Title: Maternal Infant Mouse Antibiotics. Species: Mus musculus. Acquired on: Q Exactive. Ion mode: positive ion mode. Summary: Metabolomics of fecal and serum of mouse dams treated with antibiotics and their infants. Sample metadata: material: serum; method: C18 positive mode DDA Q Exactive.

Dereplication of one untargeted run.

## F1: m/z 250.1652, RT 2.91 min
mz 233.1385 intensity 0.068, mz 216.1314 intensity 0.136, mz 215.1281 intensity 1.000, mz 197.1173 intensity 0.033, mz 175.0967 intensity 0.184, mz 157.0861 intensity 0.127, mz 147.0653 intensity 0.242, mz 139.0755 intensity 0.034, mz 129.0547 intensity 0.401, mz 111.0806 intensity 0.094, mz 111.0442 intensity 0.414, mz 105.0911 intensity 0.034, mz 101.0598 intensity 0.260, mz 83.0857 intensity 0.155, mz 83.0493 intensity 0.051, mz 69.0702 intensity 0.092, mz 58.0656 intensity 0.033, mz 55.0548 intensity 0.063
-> The ion is C11H24NO5+.
Fragment ions: 233.1385 C11H21O5+ (loss of NH3); 215.1281 C11H19O4+ (loss of H2O + NH3); 175.0967 C8H15O4+ (loss of C3H9NO); 157.0861 C8H13O3+ (loss of C3H11NO2); 147.0653 C6H11O4+ (loss of C5H13NO); 129.0547 C6H9O3+ (loss of C5H15NO2); 111.0806 C7H11O+ (loss of C4H13NO4); 111.0442 C6H7O2+ (loss of C5H17NO3); 101.0598 C5H9O2+ (loss of C6H15NO3); 83.0857 C6H11+ (loss of C5H13NO5); 83.0493 C5H7O+ (loss of C6H17NO4); 69.0702 C5H9+ (loss of C6H15NO5); 55.0548 C4H7+ (loss of C7H17NO5)

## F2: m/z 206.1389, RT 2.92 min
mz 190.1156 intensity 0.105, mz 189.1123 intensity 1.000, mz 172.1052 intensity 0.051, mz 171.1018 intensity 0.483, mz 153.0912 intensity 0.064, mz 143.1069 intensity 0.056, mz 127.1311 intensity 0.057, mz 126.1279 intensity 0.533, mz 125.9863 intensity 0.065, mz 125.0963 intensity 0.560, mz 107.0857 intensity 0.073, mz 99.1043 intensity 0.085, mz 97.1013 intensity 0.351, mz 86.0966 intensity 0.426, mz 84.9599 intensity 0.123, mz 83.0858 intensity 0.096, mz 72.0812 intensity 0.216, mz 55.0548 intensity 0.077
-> The ion is C9H20NO4+.
Fragment ions: 189.1123 C9H17O4+ (loss of NH3); 171.1018 C9H15O3+ (loss of H2O + NH3); 153.0912 C9H13O2+ (loss of 2 H2O + NH3); 143.1069 C8H15O2+ (loss of CH5NO2); 125.0963 C8H13O+ (loss of CH7NO3); 107.0857 C8H11+ (loss of CH9NO4); 97.1013 C7H13+ (loss of C2H7NO4); 83.0858 C6H11+ (loss of C3H9NO4); 55.0548 C4H7+ (loss of C5H13NO4)

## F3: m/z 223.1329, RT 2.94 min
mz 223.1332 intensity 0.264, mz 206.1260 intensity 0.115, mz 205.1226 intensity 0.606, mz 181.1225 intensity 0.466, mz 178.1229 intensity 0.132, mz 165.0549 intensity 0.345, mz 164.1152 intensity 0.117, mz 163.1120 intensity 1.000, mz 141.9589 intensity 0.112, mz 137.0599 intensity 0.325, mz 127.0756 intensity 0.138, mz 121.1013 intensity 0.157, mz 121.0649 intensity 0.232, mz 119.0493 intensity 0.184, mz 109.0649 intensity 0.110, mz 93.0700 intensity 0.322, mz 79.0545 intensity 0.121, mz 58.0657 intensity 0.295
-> The ion is C13H19O3+.
Fragment ions: 223.1332 precursor; 205.1226 C13H17O2+ (loss of H2O); 181.1225 C11H17O2+ (loss of C2H2O); 165.0549 C9H9O3+ (loss of C4H10); 163.1120 C11H15O+ (loss of C2H4O2); 137.0599 C8H9O2+ (loss of C5H10O); 127.0756 C7H11O2+ (loss of C6H8O); 121.1013 C9H13+ (loss of C4H6O3); 121.0649 C8H9O+ (loss of C5H10O2); 119.0493 C8H7O+ (loss of C5H12O2); 109.0649 C7H9O+ (loss of C6H10O2); 93.0700 C7H9+ (loss of C6H10O3); 79.0545 C6H7+ (loss of C7H12O3)

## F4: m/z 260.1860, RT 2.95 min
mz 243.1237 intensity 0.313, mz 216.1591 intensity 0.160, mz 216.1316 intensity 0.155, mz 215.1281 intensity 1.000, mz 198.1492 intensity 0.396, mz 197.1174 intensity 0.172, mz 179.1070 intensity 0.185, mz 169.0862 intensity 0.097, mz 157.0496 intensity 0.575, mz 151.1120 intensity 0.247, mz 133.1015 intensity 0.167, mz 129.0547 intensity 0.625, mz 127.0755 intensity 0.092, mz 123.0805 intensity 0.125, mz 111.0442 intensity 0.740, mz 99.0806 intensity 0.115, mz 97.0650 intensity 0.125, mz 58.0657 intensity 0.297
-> The ion is C13H26NO4+.
Fragment ions: 216.1591 C11H22NO3+ (loss of C2H4O); 215.1281 C11H19O4+ (loss of C2H7N); 198.1492 C11H20NO2+ (loss of C2H6O2); 197.1174 C11H17O3+ (loss of C2H9NO); 179.1070 C11H15O2+ (loss of C2H11NO2); 151.1120 C10H15O+ (loss of C3H11NO3); 133.1015 C10H13+ (loss of C3H13NO4); 129.0547 C6H9O3+ (loss of C7H17NO); 127.0755 C7H11O2+ (loss of C6H15NO2); 123.0805 C8H11O+ (loss of C5H15NO3); 111.0442 C6H7O2+ (loss of C7H19NO2); 99.0806 C6H11O+ (loss of C7H15NO3); 97.0650 C6H9O+ (loss of C7H17NO3)

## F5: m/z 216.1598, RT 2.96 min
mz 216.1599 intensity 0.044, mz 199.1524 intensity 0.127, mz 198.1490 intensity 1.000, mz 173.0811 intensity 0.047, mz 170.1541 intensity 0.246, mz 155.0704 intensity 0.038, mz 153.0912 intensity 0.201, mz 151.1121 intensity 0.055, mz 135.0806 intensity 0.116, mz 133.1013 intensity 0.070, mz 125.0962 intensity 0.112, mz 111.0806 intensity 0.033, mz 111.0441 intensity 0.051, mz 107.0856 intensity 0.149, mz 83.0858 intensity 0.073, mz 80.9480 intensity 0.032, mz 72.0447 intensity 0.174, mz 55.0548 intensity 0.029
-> The ion is C11H22NO3+.
Fragment ions: 216.1599 precursor; 198.1490 C11H20NO2+ (loss of H2O); 170.1541 C10H20NO+ (loss of CH2O2); 153.0912 C9H13O2+ (loss of C2H9NO); 151.1121 C10H15O+ (loss of CH7NO2); 135.0806 C9H11O+ (loss of C2H11NO2); 133.1013 C10H13+ (loss of CH9NO3); 125.0962 C8H13O+ (loss of C3H9NO2); 111.0441 C6H7O2+ (loss of C5H15NO); 107.0856 C8H11+ (loss of C3H11NO3); 83.0858 C6H11+ (loss of C5H11NO3); 72.0447 C3H6NO+ (loss of C8H16O2)

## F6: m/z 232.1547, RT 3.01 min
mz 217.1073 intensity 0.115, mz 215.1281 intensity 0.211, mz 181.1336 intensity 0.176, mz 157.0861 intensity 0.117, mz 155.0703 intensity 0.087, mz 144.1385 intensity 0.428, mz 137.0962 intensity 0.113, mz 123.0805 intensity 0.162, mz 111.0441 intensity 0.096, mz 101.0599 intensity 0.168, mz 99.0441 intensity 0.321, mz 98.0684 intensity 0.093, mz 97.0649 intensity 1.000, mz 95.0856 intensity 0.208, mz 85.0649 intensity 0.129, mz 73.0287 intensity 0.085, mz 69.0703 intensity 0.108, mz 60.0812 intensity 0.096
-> The ion is C11H22NO4+.
Fragment ions: 215.1281 C11H19O4+ (loss of NH3); 157.0861 C8H13O3+ (loss of C3H9NO); 155.0703 C8H11O3+ (loss of C3H11NO); 137.0962 C9H13O+ (loss of C2H9NO3); 123.0805 C8H11O+ (loss of C3H11NO3); 111.0441 C6H7O2+ (loss of C5H15NO2); 101.0599 C5H9O2+ (loss of C6H13NO2); 99.0441 C5H7O2+ (loss of C6H15NO2); 97.0649 C6H9O+ (loss of C5H13NO3); 95.0856 C7H11+ (loss of C4H11NO4); 85.0649 C5H9O+ (loss of C6H13NO3); 73.0287 C3H5O2+ (loss of C8H17NO2); 69.0703 C5H9+ (loss of C6H13NO4)

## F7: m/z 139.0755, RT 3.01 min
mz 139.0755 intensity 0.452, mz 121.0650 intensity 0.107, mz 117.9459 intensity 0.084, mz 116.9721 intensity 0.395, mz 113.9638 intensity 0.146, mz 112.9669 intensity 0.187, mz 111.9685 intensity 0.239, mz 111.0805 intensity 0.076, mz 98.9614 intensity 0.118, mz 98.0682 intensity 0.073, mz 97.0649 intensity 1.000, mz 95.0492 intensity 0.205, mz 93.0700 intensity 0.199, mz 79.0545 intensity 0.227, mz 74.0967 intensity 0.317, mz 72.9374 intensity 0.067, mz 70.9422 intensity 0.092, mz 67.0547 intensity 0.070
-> The ion is C8H11O2+.
Fragment ions: 139.0755 precursor; 121.0650 C8H9O+ (loss of H2O); 111.0805 C7H11O+ (loss of CO); 97.0649 C6H9O+ (loss of C2H2O); 95.0492 C6H7O+ (loss of C2H4O); 93.0700 C7H9+ (loss of CH2O2); 79.0545 C6H7+ (loss of C2H4O2); 67.0547 C5H7+ (loss of C3H4O2)

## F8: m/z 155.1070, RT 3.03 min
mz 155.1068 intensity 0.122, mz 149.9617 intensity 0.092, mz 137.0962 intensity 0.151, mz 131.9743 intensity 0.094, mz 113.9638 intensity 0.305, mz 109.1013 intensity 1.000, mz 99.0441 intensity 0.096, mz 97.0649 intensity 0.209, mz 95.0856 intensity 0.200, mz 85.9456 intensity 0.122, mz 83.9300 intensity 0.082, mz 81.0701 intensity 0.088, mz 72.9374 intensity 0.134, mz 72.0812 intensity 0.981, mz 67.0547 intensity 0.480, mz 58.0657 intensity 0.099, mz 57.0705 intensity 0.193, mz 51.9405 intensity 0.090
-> Ion C9H15O2+, likely [M+H]+ of C9H14O2; structure open.
Possible structures for C9H14O2 [M+H]+ (probability): 5-pentyl-3H-furan-2-one, CCCCCC1=CCC(=O)O1 (0.08); other (0.92)
Fragment ions: 155.1068 precursor; 137.0962 C9H13O+ (loss of H2O); 109.1013 C8H13+ (loss of CH2O2); 99.0441 C5H7O2+ (loss of C4H8); 97.0649 C6H9O+ (loss of C3H6O); 95.0856 C7H11+ (loss of C2H4O2); 81.0701 C6H9+ (loss of C3H6O2); 67.0547 C5H7+ (loss of C4H8O2); 57.0705 C4H9+ (loss of C5H6O2)

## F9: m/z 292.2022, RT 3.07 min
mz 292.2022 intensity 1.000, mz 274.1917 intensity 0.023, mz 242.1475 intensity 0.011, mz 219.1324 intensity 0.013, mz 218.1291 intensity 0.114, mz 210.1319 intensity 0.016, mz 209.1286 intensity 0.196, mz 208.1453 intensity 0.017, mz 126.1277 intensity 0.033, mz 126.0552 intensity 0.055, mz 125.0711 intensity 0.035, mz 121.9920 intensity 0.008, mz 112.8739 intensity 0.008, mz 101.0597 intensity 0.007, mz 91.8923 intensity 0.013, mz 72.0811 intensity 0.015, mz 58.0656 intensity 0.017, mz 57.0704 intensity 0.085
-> Ion C16H26N3O2+, likely [M+H]+ of C16H25N3O2; structure open. Likely class: Organonitrogen compounds.
Fragment ions: 292.2022 precursor; 274.1917 C16H24N3O+ (loss of H2O); 218.1291 C12H16N3O+ (loss of C4H10O); 209.1286 C11H17N2O2+ (loss of C5H9N); 208.1453 C11H18N3O+ (loss of C5H8O); 126.1277 C8H16N+ (loss of C8H10N2O2); 126.0552 C6H8NO2+ (loss of C10H18N2); 125.0711 C6H9N2O+ (loss of C10H17NO); 72.0811 C4H10N+; 58.0656 C3H8N+; 57.0704 C4H9+

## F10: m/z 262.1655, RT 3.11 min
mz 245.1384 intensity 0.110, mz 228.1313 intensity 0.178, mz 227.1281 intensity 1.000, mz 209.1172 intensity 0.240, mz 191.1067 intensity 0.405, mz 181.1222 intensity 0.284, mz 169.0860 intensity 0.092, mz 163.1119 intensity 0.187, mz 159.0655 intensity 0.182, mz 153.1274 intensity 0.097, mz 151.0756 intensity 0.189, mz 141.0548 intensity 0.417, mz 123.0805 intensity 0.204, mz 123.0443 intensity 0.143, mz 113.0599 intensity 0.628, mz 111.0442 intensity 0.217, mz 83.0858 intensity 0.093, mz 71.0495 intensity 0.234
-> Ion C12H24NO5+, likely [M+NH4]+ of C12H20O5; structure open.
Fragment ions: 245.1384 C12H21O5+ (loss of NH3); 227.1281 C12H19O4+ (loss of H2O + NH3); 209.1172 C12H17O3+ (loss of 2 H2O + NH3); 191.1067 C12H15O2+ (loss of H9NO3); 181.1222 C11H17O2+ (loss of CH7NO3); 169.0860 C9H13O3+ (loss of C3H11NO2); 163.1119 C11H15O+ (loss of CH9NO4); 159.0655 C7H11O4+ (loss of C5H13NO); 153.1274 C10H17O+ (loss of C2H7NO4); 151.0756 C9H11O2+ (loss of C3H13NO3); 141.0548 C7H9O3+ (loss of C5H15NO2); 123.0805 C8H11O+ (loss of C4H13NO4); 123.0443 C7H7O2+ (loss of C5H17NO3); 113.0599 C6H9O2+ (loss of C6H15NO3); 111.0442 C6H7O2+ (loss of C6H17NO3); 83.0858 C6H11+ (loss of C6H13NO5); 71.0495 C4H7O+ (loss of C8H17NO4)

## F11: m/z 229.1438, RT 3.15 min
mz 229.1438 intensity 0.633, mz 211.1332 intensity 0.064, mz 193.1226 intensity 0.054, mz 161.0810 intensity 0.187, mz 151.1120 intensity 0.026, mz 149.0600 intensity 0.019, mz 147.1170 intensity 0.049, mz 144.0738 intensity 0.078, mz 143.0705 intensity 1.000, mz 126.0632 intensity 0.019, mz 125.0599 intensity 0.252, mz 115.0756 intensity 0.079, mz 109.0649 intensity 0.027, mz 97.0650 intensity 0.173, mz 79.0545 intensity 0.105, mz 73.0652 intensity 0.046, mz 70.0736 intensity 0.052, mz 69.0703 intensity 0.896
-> The ion is C12H21O4+.
Fragment ions: 229.1438 precursor; 211.1332 C12H19O3+ (loss of H2O); 193.1226 C12H17O2+ (loss of 2 H2O); 161.0810 C7H13O4+ (loss of C5H8); 147.1170 C11H15+ (loss of CH6O4); 143.0705 C7H11O3+ (loss of C5H10O); 125.0599 C7H9O2+ (loss of C5H12O2); 115.0756 C6H11O2+ (loss of C6H10O2); 97.0650 C6H9O+ (loss of C6H12O3); 79.0545 C6H7+ (loss of C6H14O4); 73.0652 C4H9O+ (loss of C8H12O3); 69.0703 C5H9+ (loss of C7H12O4)

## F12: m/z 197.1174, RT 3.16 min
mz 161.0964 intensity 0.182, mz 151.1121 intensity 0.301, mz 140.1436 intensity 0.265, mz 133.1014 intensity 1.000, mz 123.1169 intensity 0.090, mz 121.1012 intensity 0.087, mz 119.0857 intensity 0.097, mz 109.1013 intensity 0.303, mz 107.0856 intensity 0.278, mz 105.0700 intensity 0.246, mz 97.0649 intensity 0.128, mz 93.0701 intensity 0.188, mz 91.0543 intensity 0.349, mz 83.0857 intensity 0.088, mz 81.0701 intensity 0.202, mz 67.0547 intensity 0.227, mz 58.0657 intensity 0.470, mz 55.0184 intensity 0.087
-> The ion is C11H17O3+.
Possible structures for C11H16O3 [M+H]+ (probability): Loliolide, CC1(C)CC(O)CC2(C)OC(=O)C=C12 (0.26); 1-oxacyclododec-9-ene-2,12-dione, O=C1CC=CCCCCCCC(=O)O1 (0.04); other (0.70)
Fragment ions: 161.0964 C11H13O+ (loss of 2 H2O); 151.1121 C10H15O+ (loss of CH2O2); 133.1014 C10H13+ (loss of CH2O2 + H2O); 123.1169 C9H15+ (loss of C2H2O3); 121.1012 C9H13+ (loss of C2H4O3); 119.0857 C9H11+ (loss of C2H6O3); 109.1013 C8H13+ (loss of C3H4O3); 107.0856 C8H11+ (loss of C3H6O3); 105.0700 C8H9+ (loss of C3H8O3); 97.0649 C6H9O+ (loss of C5H8O2); 93.0701 C7H9+ (loss of C4H8O3); 91.0543 C7H7+ (loss of C4H10O3); 83.0857 C6H11+ (loss of C5H6O3); 81.0701 C6H9+ (loss of C5H8O3); 67.0547 C5H7+ (loss of C6H10O3); 55.0184 C3H3O+ (loss of C8H14O2)

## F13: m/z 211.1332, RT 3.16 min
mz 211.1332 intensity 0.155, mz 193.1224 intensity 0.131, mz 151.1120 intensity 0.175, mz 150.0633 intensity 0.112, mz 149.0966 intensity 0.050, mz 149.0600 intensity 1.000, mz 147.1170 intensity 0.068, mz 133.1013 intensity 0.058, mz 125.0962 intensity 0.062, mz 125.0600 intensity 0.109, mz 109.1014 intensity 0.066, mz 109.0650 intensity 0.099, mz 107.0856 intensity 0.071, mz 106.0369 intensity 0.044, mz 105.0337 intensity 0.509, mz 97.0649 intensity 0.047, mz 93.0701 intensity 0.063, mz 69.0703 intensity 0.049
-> The ion is C12H19O3+.
Fragment ions: 211.1332 precursor; 193.1224 C12H17O2+ (loss of H2O); 151.1120 C10H15O+ (loss of C2H4O2); 149.0966 C10H13O+ (loss of C2H6O2); 149.0600 C9H9O2+ (loss of C3H10O); 147.1170 C11H15+ (loss of CH2O2 + H2O); 133.1013 C10H13+ (loss of C2H6O3); 125.0962 C8H13O+ (loss of C4H6O2); 125.0600 C7H9O2+ (loss of C5H10O); 109.1014 C8H13+ (loss of C4H6O3); 109.0650 C7H9O+ (loss of C5H10O2); 107.0856 C8H11+ (loss of C4H8O3); 105.0337 C7H5O+ (loss of C5H14O2); 97.0649 C6H9O+ (loss of C6H10O2); 93.0701 C7H9+ (loss of C5H10O3); 69.0703 C5H9+ (loss of C7H10O3)

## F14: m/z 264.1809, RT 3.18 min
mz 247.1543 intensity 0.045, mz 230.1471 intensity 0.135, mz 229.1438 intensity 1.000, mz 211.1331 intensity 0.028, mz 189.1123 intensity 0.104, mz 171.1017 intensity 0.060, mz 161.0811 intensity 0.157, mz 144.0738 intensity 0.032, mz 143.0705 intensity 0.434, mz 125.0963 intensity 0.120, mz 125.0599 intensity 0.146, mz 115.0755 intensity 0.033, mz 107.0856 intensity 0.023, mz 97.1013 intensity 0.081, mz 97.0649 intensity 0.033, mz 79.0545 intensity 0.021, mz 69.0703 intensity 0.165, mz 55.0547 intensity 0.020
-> Ion C12H26NO5+, likely [M+NH4]+ of C12H22O5; structure open.
Possible structures for C12H22O5 [M+NH4]+ (probability): 9-(3-hydroxypropoxy)-9-oxononanoic acid, O=C(O)CCCCCCCC(=O)OCCCO (0.14); 9-(2-hydroxypropoxy)-9-oxononanoic acid, CC(O)COC(=O)CCCCCCCC(=O)O (0.08); other (0.78)
Fragment ions: 247.1543 C12H23O5+ (loss of NH3); 229.1438 C12H21O4+ (loss of H2O + NH3); 189.1123 C9H17O4+ (loss of C3H9NO); 171.1017 C9H15O3+ (loss of C3H11NO2); 161.0811 C7H13O4+ (loss of C5H13NO); 143.0705 C7H11O3+ (loss of C5H15NO2); 125.0963 C8H13O+ (loss of C4H13NO4); 125.0599 C7H9O2+ (loss of C5H17NO3); 97.1013 C7H13+ (loss of C5H13NO5); 69.0703 C5H9+ (loss of C7H17NO5)

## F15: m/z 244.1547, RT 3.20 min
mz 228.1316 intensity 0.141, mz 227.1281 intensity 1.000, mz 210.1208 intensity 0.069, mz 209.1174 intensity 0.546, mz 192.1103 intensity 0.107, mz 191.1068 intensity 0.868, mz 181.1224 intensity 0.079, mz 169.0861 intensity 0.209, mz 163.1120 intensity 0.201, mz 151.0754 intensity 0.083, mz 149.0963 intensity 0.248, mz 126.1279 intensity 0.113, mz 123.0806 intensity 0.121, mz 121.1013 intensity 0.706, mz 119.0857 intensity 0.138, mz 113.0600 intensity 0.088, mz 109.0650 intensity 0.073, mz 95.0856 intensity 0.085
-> The ion is C12H22NO4+.
Fragment ions: 227.1281 C12H19O4+ (loss of NH3); 209.1174 C12H17O3+ (loss of H2O + NH3); 191.1068 C12H15O2+ (loss of 2 H2O + NH3); 181.1224 C11H17O2+ (loss of CH5NO2); 169.0861 C9H13O3+ (loss of C3H9NO); 163.1120 C11H15O+ (loss of CH7NO3); 151.0754 C9H11O2+ (loss of C3H11NO2); 149.0963 C10H13O+ (loss of C2H9NO3); 123.0806 C8H11O+ (loss of C4H11NO3); 121.1013 C9H13+ (loss of C3H9NO4); 119.0857 C9H11+ (loss of C3H11NO4); 113.0600 C6H9O2+ (loss of C6H13NO2); 109.0650 C7H9O+ (loss of C5H13NO3); 95.0856 C7H11+ (loss of C5H11NO4)

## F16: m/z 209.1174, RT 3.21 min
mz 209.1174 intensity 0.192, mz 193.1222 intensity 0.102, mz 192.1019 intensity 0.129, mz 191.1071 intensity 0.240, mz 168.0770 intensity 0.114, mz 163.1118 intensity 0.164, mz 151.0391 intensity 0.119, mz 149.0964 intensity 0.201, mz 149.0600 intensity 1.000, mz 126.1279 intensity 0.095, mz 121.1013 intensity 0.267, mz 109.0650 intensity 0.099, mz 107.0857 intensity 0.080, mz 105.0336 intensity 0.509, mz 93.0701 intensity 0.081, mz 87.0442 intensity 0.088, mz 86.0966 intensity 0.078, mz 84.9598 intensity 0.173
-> The ion is C12H17O3+.
Fragment ions: 209.1174 precursor; 191.1071 C12H15O2+ (loss of H2O); 163.1118 C11H15O+ (loss of CH2O2); 151.0391 C8H7O3+ (loss of C4H10); 149.0964 C10H13O+ (loss of C2H4O2); 149.0600 C9H9O2+ (loss of C3H8O); 121.1013 C9H13+ (loss of C3H4O3); 109.0650 C7H9O+ (loss of C5H8O2); 107.0857 C8H11+ (loss of C4H6O3); 105.0336 C7H5O+ (loss of C5H12O2); 93.0701 C7H9+ (loss of C5H8O3); 87.0442 C4H7O2+ (loss of C8H10O)

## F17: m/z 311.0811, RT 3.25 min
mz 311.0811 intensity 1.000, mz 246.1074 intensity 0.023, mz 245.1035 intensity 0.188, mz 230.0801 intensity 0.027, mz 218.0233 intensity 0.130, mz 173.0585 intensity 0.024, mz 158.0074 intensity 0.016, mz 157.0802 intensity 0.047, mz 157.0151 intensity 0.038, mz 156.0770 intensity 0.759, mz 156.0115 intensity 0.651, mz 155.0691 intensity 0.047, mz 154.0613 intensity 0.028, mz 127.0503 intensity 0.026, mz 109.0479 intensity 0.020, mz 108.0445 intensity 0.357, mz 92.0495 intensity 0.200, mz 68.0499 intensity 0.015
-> [M+H]+, C12H14N4O4S, COc1cc(NS(=O)(=O)c2ccc(N)cc2)nc(OC)n1, Sulfadimethoxine [level 2] Could also be Sulfadoxine (COc1ncnc(NS(=O)(=O)c2ccc(N)cc2)c1OC).
Fragment ions: 311.0811 precursor; 245.1035 C12H13N4O2+ (loss of H2O2S); 218.0233 C6H8N3O4S+ (loss of C6H7N); 156.0770 C6H10N3O2+ (loss of C6H5NO2S); 156.0115 C6H6NO2S+ (loss of C6H9N3O2); 154.0613 C6H8N3O2+ (loss of C6H7NO2S); 127.0503 C5H7N2O2+ (loss of C7H8N2O2S); 108.0445 C6H6NO+; 92.0495 C6H6N+

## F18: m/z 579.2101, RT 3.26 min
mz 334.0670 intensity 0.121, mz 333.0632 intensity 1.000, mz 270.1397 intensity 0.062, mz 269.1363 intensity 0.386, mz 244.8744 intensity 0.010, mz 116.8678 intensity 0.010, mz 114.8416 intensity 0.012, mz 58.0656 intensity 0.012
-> Not annotated.

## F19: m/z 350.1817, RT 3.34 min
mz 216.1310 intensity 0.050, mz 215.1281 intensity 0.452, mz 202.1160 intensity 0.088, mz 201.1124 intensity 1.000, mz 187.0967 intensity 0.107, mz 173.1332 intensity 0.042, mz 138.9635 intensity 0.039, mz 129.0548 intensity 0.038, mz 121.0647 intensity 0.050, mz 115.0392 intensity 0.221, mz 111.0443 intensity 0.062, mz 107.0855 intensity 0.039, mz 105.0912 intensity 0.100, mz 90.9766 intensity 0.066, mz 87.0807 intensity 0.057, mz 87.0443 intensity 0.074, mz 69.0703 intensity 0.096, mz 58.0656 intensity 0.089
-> Ion C15H28NO8+, likely [M+NH4]+ of C15H24O8; structure open.
Possible structures for C15H24O8 [M+NH4]+ (probability): CC(C)(COC(=O)CCCC(=O)O)COC(=O)CCCC(=O)O (in silico) (0.09); COC(=O)CCC(=O)OCC(C)(C)COC(=O)CCC(=O)OC (in silico) (0.04); other (0.87)
Fragment ions: 215.1281 C11H19O4+ (loss of C4H9NO4); 201.1124 C10H17O4+ (loss of C5H11NO4); 187.0967 C9H15O4+ (loss of C6H13NO4); 173.1332 C13H17+ (loss of C2H11NO8); 121.0647 C8H9O+; 115.0392 C5H7O3+; 111.0443 C6H7O2+; 105.0912 C5H13O2+; 87.0807 C5H11O+; 87.0443 C4H7O2+; 69.0703 C5H9+

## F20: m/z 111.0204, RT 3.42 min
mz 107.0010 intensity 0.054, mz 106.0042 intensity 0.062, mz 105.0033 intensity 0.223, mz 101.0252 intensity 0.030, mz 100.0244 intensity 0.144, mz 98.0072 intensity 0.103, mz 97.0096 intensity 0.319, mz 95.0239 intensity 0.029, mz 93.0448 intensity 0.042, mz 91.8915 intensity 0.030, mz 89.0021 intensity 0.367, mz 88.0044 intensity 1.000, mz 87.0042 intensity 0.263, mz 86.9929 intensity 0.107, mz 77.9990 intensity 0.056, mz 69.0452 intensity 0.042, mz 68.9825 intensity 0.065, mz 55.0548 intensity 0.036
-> No confident match or formula.

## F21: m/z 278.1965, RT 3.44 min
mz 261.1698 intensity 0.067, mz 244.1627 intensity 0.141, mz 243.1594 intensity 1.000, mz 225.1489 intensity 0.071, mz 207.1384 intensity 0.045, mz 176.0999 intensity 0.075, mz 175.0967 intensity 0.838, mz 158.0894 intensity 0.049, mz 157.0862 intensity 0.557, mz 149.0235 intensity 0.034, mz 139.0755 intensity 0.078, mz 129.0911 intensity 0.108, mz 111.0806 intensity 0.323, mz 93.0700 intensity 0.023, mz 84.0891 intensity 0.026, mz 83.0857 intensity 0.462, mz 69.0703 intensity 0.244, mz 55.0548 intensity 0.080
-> Ion C13H28NO5+, likely [M+NH4]+ of C13H24O5; structure open. Likely class: Hydroxy acids and derivatives.
Possible structures for C13H24O5 [M+NH4]+ (probability): CC(C)(CO)COC(=O)CCCCCCC(=O)O (in silico) (0.17); 8-(5-hydroxypentoxy)-8-oxooctanoic acid, O=C(O)CCCCCCC(=O)OCCCCCO (0.08); other (0.75)
Fragment ions: 261.1698 C13H25O5+ (loss of NH3); 243.1594 C13H23O4+ (loss of H2O + NH3); 225.1489 C13H21O3+ (loss of 2 H2O + NH3); 207.1384 C13H19O2+ (loss of H9NO3); 175.0967 C8H15O4+ (loss of C5H13NO); 139.0755 C8H11O2+ (loss of C5H17NO3); 129.0911 C7H13O2+ (loss of C6H15NO3); 111.0806 C7H11O+ (loss of C6H17NO4); 83.0857 C6H11+ (loss of C7H17NO5); 69.0703 C5H9+; 55.0548 C4H7+

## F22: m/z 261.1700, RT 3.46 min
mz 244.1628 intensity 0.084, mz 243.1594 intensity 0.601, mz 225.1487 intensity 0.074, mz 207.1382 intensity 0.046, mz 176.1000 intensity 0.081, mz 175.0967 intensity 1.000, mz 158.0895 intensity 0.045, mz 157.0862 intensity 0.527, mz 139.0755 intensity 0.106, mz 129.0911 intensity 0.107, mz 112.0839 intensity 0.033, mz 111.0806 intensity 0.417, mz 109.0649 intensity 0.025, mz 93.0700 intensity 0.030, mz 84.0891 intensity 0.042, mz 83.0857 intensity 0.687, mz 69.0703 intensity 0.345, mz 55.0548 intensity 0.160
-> Ion C13H25O5+, likely [M+H]+ of C13H24O5; structure open.
Possible structures for C13H24O5 [M+H]+ (probability): CC(C)(CO)COC(=O)CCCCCCC(=O)O (in silico) (0.12); 8-(5-hydroxypentoxy)-8-oxooctanoic acid, O=C(O)CCCCCCC(=O)OCCCCCO (0.06); other (0.82)
Fragment ions: 243.1594 C13H23O4+ (loss of H2O); 225.1487 C13H21O3+ (loss of 2 H2O); 207.1382 C13H19O2+ (loss of 3 H2O); 175.0967 C8H15O4+ (loss of C5H10O); 157.0862 C8H13O3+ (loss of C5H12O2); 139.0755 C8H11O2+ (loss of C5H14O3); 129.0911 C7H13O2+ (loss of C6H12O3); 111.0806 C7H11O+ (loss of C6H14O4); 83.0857 C6H11+ (loss of C7H14O5); 69.0703 C5H9+ (loss of C8H16O5); 55.0548 C4H7+

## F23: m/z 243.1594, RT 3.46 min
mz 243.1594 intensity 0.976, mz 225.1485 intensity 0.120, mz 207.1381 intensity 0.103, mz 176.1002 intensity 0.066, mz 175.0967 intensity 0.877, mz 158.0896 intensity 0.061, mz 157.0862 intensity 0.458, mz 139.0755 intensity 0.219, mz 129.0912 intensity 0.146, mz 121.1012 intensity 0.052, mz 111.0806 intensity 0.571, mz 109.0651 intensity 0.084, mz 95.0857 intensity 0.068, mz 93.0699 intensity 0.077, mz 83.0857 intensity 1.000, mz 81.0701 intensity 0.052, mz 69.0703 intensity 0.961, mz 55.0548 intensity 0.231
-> The ion is C13H23O4+.
Fragment ions: 243.1594 precursor; 225.1485 C13H21O3+ (loss of H2O); 207.1381 C13H19O2+ (loss of 2 H2O); 175.0967 C8H15O4+ (loss of C5H8); 157.0862 C8H13O3+ (loss of C5H10O); 139.0755 C8H11O2+ (loss of C5H12O2); 129.0912 C7H13O2+ (loss of C6H10O2); 121.1012 C9H13+ (loss of C4H10O4); 111.0806 C7H11O+ (loss of C6H12O3); 109.0651 C7H9O+ (loss of C6H14O3); 95.0857 C7H11+ (loss of C6H12O4); 93.0699 C7H9+ (loss of C6H14O4); 83.0857 C6H11+ (loss of C7H12O4); 81.0701 C6H9+ (loss of C7H14O4); 69.0703 C5H9+ (loss of C8H14O4); 55.0548 C4H7+ (loss of C9H16O4)

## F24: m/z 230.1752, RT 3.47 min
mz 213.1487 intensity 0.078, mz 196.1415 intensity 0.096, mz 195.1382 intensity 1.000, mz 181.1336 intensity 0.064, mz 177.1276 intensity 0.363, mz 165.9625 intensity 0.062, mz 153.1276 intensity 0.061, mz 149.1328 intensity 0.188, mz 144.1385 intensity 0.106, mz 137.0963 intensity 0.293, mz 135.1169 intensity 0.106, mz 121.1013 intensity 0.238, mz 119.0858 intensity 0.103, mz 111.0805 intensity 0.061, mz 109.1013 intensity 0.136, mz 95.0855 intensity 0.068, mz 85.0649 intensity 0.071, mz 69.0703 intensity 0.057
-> Ion C12H24NO3+, likely [M+NH4]+ of C12H20O3; structure open.
Fragment ions: 213.1487 C12H21O3+ (loss of NH3); 195.1382 C12H19O2+ (loss of H2O + NH3); 177.1276 C12H17O+ (loss of 2 H2O + NH3); 153.1276 C10H17O+ (loss of C2H7NO2); 149.1328 C11H17+ (loss of CH7NO3); 137.0963 C9H13O+ (loss of C3H11NO2); 135.1169 C10H15+ (loss of C2H9NO3); 121.1013 C9H13+ (loss of C3H11NO3); 119.0858 C9H11+ (loss of C3H13NO3); 111.0805 C7H11O+ (loss of C5H13NO2); 109.1013 C8H13+ (loss of C4H11NO3); 95.0855 C7H11+ (loss of C5H13NO3); 85.0649 C5H9O+ (loss of C7H15NO2); 69.0703 C5H9+ (loss of C7H15NO3)

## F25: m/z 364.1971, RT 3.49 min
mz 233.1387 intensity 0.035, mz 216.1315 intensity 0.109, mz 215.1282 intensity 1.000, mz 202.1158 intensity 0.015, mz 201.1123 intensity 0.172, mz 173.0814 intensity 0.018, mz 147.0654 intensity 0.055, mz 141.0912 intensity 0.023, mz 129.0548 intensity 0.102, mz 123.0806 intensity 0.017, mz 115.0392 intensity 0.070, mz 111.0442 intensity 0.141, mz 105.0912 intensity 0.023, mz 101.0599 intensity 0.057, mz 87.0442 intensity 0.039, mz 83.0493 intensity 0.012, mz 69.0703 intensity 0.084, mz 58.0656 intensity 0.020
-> Ion C16H30NO8+, likely [M+NH4]+ of C16H26O8; structure open. Likely class: Carboxylic acids and derivatives.
Fragment ions: 215.1282 C11H19O4+ (loss of C5H11NO4); 201.1123 C10H17O4+ (loss of C6H13NO4); 147.0654 C6H11O4+; 129.0548 C6H9O3+; 115.0392 C5H7O3+; 111.0442 C6H7O2+; 101.0599 C5H9O2+; 69.0703 C5H9+

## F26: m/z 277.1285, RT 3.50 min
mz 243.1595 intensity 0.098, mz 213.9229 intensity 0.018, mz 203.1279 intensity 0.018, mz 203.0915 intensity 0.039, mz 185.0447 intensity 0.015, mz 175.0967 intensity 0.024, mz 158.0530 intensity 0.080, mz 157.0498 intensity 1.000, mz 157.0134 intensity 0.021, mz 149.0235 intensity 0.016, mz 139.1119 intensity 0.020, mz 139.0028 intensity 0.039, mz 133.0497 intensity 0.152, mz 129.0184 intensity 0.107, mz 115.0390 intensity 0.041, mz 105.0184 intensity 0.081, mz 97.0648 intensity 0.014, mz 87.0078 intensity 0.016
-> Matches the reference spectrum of Triethyl citrate. Formula C12H20O7, ion [M+H]+, structure CCOC(=O)CC(O)(CC(=O)OCC)C(=O)OCC.
Fragment ions: 203.0915 C9H15O5+ (loss of C3H6O2); 157.0498 C7H9O4+ (loss of C5H12O3); 133.0497 C5H9O4+ (loss of C7H12O3); 129.0184 C5H5O4+ (loss of C7H16O3); 115.0390 C5H7O3+ (loss of C7H14O4); 105.0184 C3H5O4+ (loss of C9H16O3); 87.0078 C3H3O3+ (loss of C9H18O4)

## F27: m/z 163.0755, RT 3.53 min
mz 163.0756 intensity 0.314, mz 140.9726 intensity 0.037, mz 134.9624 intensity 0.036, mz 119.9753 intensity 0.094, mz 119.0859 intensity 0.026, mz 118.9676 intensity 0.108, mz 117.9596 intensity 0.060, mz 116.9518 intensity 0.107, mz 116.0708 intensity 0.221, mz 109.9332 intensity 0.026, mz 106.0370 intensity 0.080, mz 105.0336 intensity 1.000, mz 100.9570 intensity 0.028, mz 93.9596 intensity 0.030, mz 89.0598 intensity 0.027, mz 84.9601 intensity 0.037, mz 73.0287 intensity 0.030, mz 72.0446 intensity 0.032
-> The ion is C10H11O2+. May be an in-source fragment.
Fragment ions: 163.0756 precursor; 105.0336 C7H5O+ (loss of C3H6O)

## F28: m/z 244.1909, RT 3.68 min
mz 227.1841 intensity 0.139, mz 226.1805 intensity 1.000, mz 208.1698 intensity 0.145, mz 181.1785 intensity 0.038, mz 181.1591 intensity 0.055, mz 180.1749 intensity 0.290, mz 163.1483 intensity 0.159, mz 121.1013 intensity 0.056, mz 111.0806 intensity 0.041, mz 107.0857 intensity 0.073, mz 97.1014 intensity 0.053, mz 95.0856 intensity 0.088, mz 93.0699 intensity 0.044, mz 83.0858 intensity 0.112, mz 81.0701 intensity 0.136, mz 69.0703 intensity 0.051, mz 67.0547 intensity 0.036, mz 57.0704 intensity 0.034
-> Ion C13H26NO3+, likely [M+H]+ of C13H25NO3; structure open.
Possible structures for C13H25NO3 [M+H]+ (probability): 13-amino-13-oxotridecanoic acid, NC(=O)CCCCCCCCCCCC(=O)O (in silico) (0.21); other (0.79)
Fragment ions: 226.1805 C13H24NO2+ (loss of H2O); 208.1698 C13H22NO+ (loss of 2 H2O); 181.1591 C12H21O+ (loss of CH5NO2); 180.1749 C12H22N+ (loss of CH2O2 + H2O); 163.1483 C12H19+ (loss of CH7NO3); 121.1013 C9H13+ (loss of C4H13NO3); 111.0806 C7H11O+ (loss of C6H15NO2); 107.0857 C8H11+ (loss of C5H15NO3); 97.1014 C7H13+ (loss of C6H13NO3); 95.0856 C7H11+ (loss of C6H15NO3); 93.0699 C7H9+ (loss of C6H17NO3); 83.0858 C6H11+ (loss of C7H15NO3); 81.0701 C6H9+ (loss of C7H17NO3); 69.0703 C5H9+ (loss of C8H17NO3)

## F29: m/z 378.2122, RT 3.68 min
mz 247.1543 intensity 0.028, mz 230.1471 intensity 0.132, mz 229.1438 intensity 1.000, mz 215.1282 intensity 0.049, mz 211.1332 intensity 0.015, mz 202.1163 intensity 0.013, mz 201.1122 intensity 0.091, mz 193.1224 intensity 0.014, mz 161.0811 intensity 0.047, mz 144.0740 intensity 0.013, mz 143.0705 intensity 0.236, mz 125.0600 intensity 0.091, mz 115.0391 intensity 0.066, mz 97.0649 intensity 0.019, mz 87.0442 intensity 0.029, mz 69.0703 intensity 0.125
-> Ion C17H32NO8+, likely [M+NH4]+ of C17H28O8; structure open.
Possible structures for C17H28O8 [M+NH4]+ (probability): CC(C)(COC(=O)CCCCCC(=O)O)COC(=O)CCCC(=O)O (in silico) (0.15); other (0.85)
Fragment ions: 229.1438 C12H21O4+ (loss of C5H11NO4); 215.1282 C11H19O4+ (loss of C6H13NO4); 201.1122 C10H17O4+ (loss of C7H15NO4); 161.0811 C7H13O4+; 143.0705 C7H11O3+; 125.0600 C7H9O2+; 115.0391 C5H7O3+; 69.0703 C5H9+
